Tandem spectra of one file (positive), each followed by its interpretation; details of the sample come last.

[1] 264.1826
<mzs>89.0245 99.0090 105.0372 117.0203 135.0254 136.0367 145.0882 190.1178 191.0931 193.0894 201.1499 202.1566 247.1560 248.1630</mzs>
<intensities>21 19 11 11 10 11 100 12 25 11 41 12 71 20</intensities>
<annotation>"C3H5O3+" "C4H3O3+" "" "C4H5O4+" "" "" "C7H13O3+" "" "C8H15O5+ loss of C4H11N" "" "C11H21O3+ loss of CH5NO2" "" "C12H23O5+ loss of NH3" ""</annotation>
Composition C12H26NO5+; not identified further. This ion alone may not settle the call. Estimated probability 0.96. Eluted at 286 s.

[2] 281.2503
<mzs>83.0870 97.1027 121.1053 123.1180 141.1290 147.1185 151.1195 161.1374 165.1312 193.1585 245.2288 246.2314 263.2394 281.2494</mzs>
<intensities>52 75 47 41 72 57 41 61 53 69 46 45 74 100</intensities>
<annotation>"C6H11+" "C7H13+" "" "C9H15+" "C9H17O+" "C11H15+" "" "" "" "C13H21O+ loss of C5H12O" "C18H29+ loss of 2 H2O" "" "C18H31O+ loss of H2O" "C18H33O2+ (precursor)"</annotation>
Composition C18H33O2+; not identified further. Estimated probability 0.99. Eluted at 331 s.

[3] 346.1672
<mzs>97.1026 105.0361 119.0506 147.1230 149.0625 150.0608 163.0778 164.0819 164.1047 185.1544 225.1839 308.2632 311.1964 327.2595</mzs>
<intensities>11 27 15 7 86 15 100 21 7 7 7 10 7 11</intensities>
<annotation>"C7H13+" "C7H5O+" "C8H7O+" "" "C9H9O2+" "" "C10H11O2+" "" "" "" "" "" "" ""</annotation>
Composition C19H24NO5+; not identified further. Estimated probability 0.96. Eluted at 344 s.

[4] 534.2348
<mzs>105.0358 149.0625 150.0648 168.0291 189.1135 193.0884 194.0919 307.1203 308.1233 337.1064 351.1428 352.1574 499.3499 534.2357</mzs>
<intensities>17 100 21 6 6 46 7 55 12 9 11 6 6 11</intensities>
<annotation>"C7H5O+" "C9H9O2+" "" "C7H6NO4+" "C9H17O4+" "C11H13O3+" "" "C16H19O6+" "" "" "" "C21H22NO4+" "" "C27H36NO10+ (precursor)"</annotation>
C27H36NO10+; most likely C27H32O10 as [M+NH4]+. No structure assigned. Likely class: Benzene and substituted derivatives. Estimated probability 0.92. Eluted at 349 s.
Chance of each structure for C27H32O10 [M+NH4]+: O=C(CCCC(=O)OCCOCCOC(=O)c1ccccc1)OCCOCCOC(=O)c1ccccc1 (in silico) 20%; not listed 80%

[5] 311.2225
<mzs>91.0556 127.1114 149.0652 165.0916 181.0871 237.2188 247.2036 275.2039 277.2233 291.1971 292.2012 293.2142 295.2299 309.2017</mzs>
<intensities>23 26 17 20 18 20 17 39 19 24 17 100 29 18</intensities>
<annotation>"C7H7+" "C8H15O+" "" "C10H13O2+" "C10H13O3+" "" "" "C18H27O2+ loss of 2 H2O" "" "" "" "C18H29O3+ loss of H2O" "" ""</annotation>
Best ion formula, uncertain: C18H31O4+. Estimated probability 0.80. Eluted at 354 s.

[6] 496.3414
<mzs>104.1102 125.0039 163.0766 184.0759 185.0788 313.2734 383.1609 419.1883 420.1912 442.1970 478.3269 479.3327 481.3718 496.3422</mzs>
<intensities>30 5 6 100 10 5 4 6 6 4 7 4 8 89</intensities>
<annotation>"" "" "C10H11O2+" "" "" "C19H37O3+" "" "" "" "" "" "" "" "C24H51NO7P+ (precursor)"</annotation>
Composition C24H51NO7P+; not identified further. Likely class: Glycerophospholipids. Estimated probability 0.98. Eluted at 362 s.

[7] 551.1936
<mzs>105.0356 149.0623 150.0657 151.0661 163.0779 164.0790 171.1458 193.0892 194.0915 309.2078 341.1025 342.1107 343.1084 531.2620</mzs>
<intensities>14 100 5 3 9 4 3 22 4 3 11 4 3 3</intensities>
<annotation>"C7H5O+" "C9H9O2+" "" "" "C10H11O2+" "" "" "C11H13O3+" "" "" "C19H17O6+" "" "" ""</annotation>
C30H31O10+; most likely C30H30O10 as [M+H]+. No structure assigned. Likely class: Benzene and substituted derivatives. Estimated probability 0.94. Eluted at 364 s.
Chance of each structure for C30H30O10 [M+H]+: O=C(OCCOCCOC(=O)c1ccccc1C(=O)OCCOCCOC(=O)c1ccccc1)c1ccccc1 (in silico) 22%; not listed 78%

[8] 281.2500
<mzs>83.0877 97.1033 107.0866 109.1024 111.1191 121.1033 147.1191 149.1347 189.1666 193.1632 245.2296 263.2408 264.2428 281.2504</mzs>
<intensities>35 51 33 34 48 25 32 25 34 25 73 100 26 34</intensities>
<annotation>"C6H11+" "C7H13+" "C8H11+" "C8H13+" "C8H15+" "C9H13+" "C11H15+" "C11H17+" "" "" "C18H29+ loss of 2 H2O" "C18H31O+ loss of H2O" "" "C18H33O2+ (precursor)"</annotation>
C18H33O2+; most likely C18H32O2 as [M+H]+. No structure assigned. Likely class: Fatty Acyls. Estimated probability 0.82. Eluted at 366 s.

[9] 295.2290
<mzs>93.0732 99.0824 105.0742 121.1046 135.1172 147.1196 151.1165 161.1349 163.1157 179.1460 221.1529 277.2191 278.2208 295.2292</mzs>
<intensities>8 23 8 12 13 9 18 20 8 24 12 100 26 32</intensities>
<annotation>"" "C6H11O+" "" "" "C10H15+" "C11H15+" "" "C12H17+" "" "C12H19O+" "" "C18H29O2+ loss of H2O" "" "C18H31O3+ (precursor)"</annotation>
C18H30O3, [M+H]+: FA 18:3;O or an isomer (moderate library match). (fatty acid). Eluted at 367 s.

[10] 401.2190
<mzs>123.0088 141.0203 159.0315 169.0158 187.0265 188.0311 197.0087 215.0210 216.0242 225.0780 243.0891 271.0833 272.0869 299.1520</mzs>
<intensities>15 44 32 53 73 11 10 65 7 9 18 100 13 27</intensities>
<annotation>"" "C6H5O4+" "C6H7O5+" "C7H5O5+" "C7H7O6+" "" "C8H5O6+" "C8H7O7+" "" "C11H13O5+" "C11H15O6+" "C12H15O7+" "" "C15H23O6+"</annotation>
C20H33O8+; most likely C20H32O8 as [M+H]+. No structure assigned. Likely class: Carboxylic acids and derivatives. Estimated probability 0.97. Eluted at 378 s.

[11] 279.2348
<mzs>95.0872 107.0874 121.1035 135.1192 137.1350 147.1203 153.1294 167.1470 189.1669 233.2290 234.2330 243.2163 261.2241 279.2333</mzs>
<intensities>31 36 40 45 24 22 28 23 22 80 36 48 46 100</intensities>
<annotation>"C7H11+" "C8H11+" "C9H13+" "C10H15+" "C10H17+" "" "C10H17O+" "" "C14H21+ loss of C4H10O2" "C17H29+ loss of CH2O2" "" "" "C18H29O+ loss of H2O" "C18H31O2+ (precursor)"</annotation>
Composition C18H31O2+; not identified further. Estimated probability 1.00. Eluted at 390 s.

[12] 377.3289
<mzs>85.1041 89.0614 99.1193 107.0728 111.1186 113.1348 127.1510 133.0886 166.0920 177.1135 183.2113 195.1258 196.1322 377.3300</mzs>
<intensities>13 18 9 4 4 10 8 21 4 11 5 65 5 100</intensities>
<annotation>"" "" "C7H15+" "C4H11O3+" "C8H15+" "C8H17+" "" "" "" "" "C13H27+" "C8H19O5+" "" "C21H45O5+ (precursor)"</annotation>
C21H45O5+; most likely C21H44O5 as [M+H]+. No structure assigned. Likely class: Organooxygen compounds. Estimated probability 0.95. Eluted at 400 s.
Chance of each structure for C21H44O5 [M+H]+: 2-[2-[2-(2-tridecoxyethoxy)ethoxy]ethoxy]ethanol, CCCCCCCCCCCCCOCCOCCOCCOCCO 43%; 2-[2-[2-[2-(11-methyldodecoxy)ethoxy]ethoxy]ethoxy]ethanol, CC(C)CCCCCCCCCCOCCOCCOCCOCCO 5%; not listed 52%

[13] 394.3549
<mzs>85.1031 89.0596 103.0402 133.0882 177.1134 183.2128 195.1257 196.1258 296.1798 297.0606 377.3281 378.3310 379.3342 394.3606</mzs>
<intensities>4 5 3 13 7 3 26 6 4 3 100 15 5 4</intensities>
<annotation>"C6H13+" "" "" "" "" "" "C8H19O5+" "" "" "" "C21H45O5+ loss of NH3" "" "" "C21H48NO5+ (precursor)"</annotation>
C21H48NO5+; most likely C21H44O5 as [M+NH4]+. No structure assigned. Likely class: Organooxygen compounds. Estimated probability 0.96. Eluted at 407 s.
Chance of each structure for C21H44O5 [M+NH4]+: 2-[2-[2-(2-tridecoxyethoxy)ethoxy]ethoxy]ethanol, CCCCCCCCCCCCCOCCOCCOCCOCCO 24%; 2-[2-[2-[2-(11-methyldodecoxy)ethoxy]ethoxy]ethoxy]ethanol, CC(C)CCCCCCCCCCOCCOCCOCCOCCO 10%; CCCCCCCCCC(C)CCOCCOCCOCCOCCO (in silico) 3%; not listed 63%

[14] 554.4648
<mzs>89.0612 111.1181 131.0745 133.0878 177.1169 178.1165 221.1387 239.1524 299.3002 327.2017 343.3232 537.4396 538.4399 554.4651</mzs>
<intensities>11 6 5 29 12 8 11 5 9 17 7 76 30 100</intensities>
<annotation>"" "C8H15+" "" "" "" "" "" "C10H23O6+" "C19H39O2+" "C14H31O8+" "" "C29H61O8+ loss of NH3" "C28H60NO8+ loss of CH4" "C29H64NO8+ (precursor)"</annotation>
Composition C29H64NO8+; not identified further. Likely class: Organooxygen compounds. Estimated probability 0.99. Eluted at 465 s.

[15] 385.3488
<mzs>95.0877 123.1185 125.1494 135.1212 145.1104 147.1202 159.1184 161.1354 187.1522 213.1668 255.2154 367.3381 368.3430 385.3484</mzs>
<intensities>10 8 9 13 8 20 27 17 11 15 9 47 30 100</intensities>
<annotation>"C7H11+" "C9H15+" "" "" "" "" "C12H15+" "C12H17+" "" "C16H21+" "C19H27+" "C27H43+ loss of H2O" "" "C27H45O+ (precursor)"</annotation>
Composition C27H45O+; not identified further. Likely class: Steroids and steroid derivatives. Estimated probability 0.99. Eluted at 480 s.
Chance of each structure for C27H44O [M+H]+: Vitamin D3, C=C1CCC(O)CC1=CC=C1CCCC2(C)C1CCC2C(C)CCCC(C)C 7%; Previtamin D3, CC1=C(C=CC2=CCCC3(C)C2CCC3C(C)CCCC(C)C)CC(O)CC1 4%; not listed 89%

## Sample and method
Species: Homo sapiens
MS platform: maXis
Preparation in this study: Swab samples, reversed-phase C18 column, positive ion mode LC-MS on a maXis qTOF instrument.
Material: skin swab, foot
Method: C18 column, positive mode, maXis
Data set: Surferbiome Morocco
